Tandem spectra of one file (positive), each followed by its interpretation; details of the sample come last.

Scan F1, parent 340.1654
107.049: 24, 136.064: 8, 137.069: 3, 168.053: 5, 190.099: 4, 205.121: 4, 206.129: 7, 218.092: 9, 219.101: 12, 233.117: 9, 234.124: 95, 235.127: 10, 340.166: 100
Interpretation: C19H22N3O3+; most likely C19H21N3O3 as [M+H]+. No structure assigned. (p = 0.82). tR 363 s.
Peaks: m/z 340.166 precursor | m/z 234.124 C12H16N3O2+ (C7H6O lost) | m/z 233.117 C14H17O3+ (C5H5N3 lost) | m/z 219.101 C13H15O3+ (C6H7N3 lost) | m/z 218.092 C11H12N3O2+ (C8H10O lost) | m/z 206.129 C11H16N3O+ (C8H6O2 lost) | m/z 107.049 C7H7O+

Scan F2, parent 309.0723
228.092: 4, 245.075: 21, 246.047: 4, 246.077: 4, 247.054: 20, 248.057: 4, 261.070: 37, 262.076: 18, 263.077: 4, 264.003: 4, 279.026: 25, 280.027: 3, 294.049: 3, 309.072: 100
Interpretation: C14H17N2O2S2+ fits the precursor and fragments; [M+H]+ of C14H16N2O2S2. Structure not assigned. tR 379 s.
Peaks: m/z 309.072 precursor | m/z 279.026 C12H11N2O2S2+ (C2H6 lost) | m/z 262.076 C13H14N2O2S+• | m/z 261.070 C13H13N2O2S+ (CH4S lost) | m/z 247.054 C12H11N2O2S+ (C2H6S lost) | m/z 245.075 C13H13N2OS+ (CH4OS lost)

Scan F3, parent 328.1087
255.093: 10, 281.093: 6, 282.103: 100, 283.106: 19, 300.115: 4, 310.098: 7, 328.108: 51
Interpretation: C20H14N3O2+; most likely C20H13N3O2 as [M+H]+. No structure assigned. (p = 0.97). tR 393 s.
Candidates for C20H13N3O2 [M+H]+, with the chance of each: 1-(1H-indol-3-yl)-9H-pyrido[3,4-b]indole-3-carboxylic acid, O=C(O)c1cc2c([nH]c3ccccc32)c(-c2c[nH]c3ccccc23)n1: 0.45 | Bisindolylmaleimide, O=C1N=C(O)C(c2c[nH]c3ccccc23)=C1c1c[nH]c2ccccc12: 0.07 | 5,8-diphenylpyrido[3,4-d]pyridazine-7-carboxylic acid, O=C(O)c1nc(-c2ccccc2)c2cnncc2c1-c1ccccc1: 0.05 | O=C1NC(O)c2c1c1c3ccccc3[nH]c1c1[nH]c3ccccc3c21: 0.03 | other: 0.40
Peaks: m/z 328.108 precursor | m/z 310.098 C20H12N3O+ (H2O lost) | m/z 282.103 C19H12N3+ (CH2O2 lost)

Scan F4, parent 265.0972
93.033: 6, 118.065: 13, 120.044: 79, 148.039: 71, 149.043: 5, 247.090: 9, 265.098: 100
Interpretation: C16H13N2O2+; most likely C16H12N2O2 as [M+H]+. No structure assigned. (p = 0.99). tR 458 s.
Candidates for C16H12N2O2 [M+H]+, with the chance of each: O=C1Nc2ccccc2C(=O)N2c3ccccc3CC12: 0.45 | 2-hydroxy-2-(1H-indol-3-yl)-1H-indol-3-one, O=C1c2ccccc2NC1(O)c1c[nH]c2ccccc12: 0.04 | other: 0.51
Peaks: m/z 265.098 precursor | m/z 148.039 C8H6NO2+ (C8H7N lost) | m/z 120.044 C7H6NO+ (C9H7NO lost) | m/z 118.065 C8H8N+ (C8H5NO2 lost) | m/z 93.033 C6H5O+ (C10H8N2O lost)

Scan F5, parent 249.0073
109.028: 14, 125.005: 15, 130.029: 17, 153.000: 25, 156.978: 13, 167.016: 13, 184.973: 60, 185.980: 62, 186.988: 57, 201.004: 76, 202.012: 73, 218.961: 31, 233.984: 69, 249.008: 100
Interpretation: C9H13O2S3+; most likely C9H12O2S3 as [M+H]+. No structure assigned. Likely class: Phenols. (p = 1.00). tR 481 s.
Candidates for C9H12O2S3 [M+H]+, with the chance of each: CSc1cc(O)c(SC)c(SC)c1O: 0.30 | CSc1c(O)cc(O)c(SC)c1SC (in silico): 0.05 | CSc1cc(O)c(O)c(SC)c1SC (in silico): 0.03 | other: 0.62
Peaks: m/z 249.008 precursor | m/z 233.984 C8H10O2S3+• | m/z 218.961 C7H7O2S3+ (C2H6 lost) | m/z 202.012 C8H10O2S2+• | m/z 201.004 C8H9O2S2+ (CH4S lost) | m/z 186.988 C7H7O2S2+ (C2H6S lost) | m/z 185.980 C7H6O2S2+• | m/z 184.973 C7H5O2S2+ (C2H8S lost) | m/z 167.016 C8H7O2S+ (CH6S2 lost) | m/z 156.978 C6H5OS2+ (C3H8OS lost) | m/z 153.000 C7H5O2S+ (C2H8S2 lost) | m/z 125.005 C6H5OS+ (C3H8OS2 lost) | m/z 109.028 C6H5O2+ (C3H8S3 lost)

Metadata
Source: Burkholderia
Mass spectrometer: impact
This injection: strain: Burkholderia cenocepacia J2315; medium: LB; time: 24 h; extract: ethyl acetate
Dataset: Burkholderia trimethoprim LB
MassIVE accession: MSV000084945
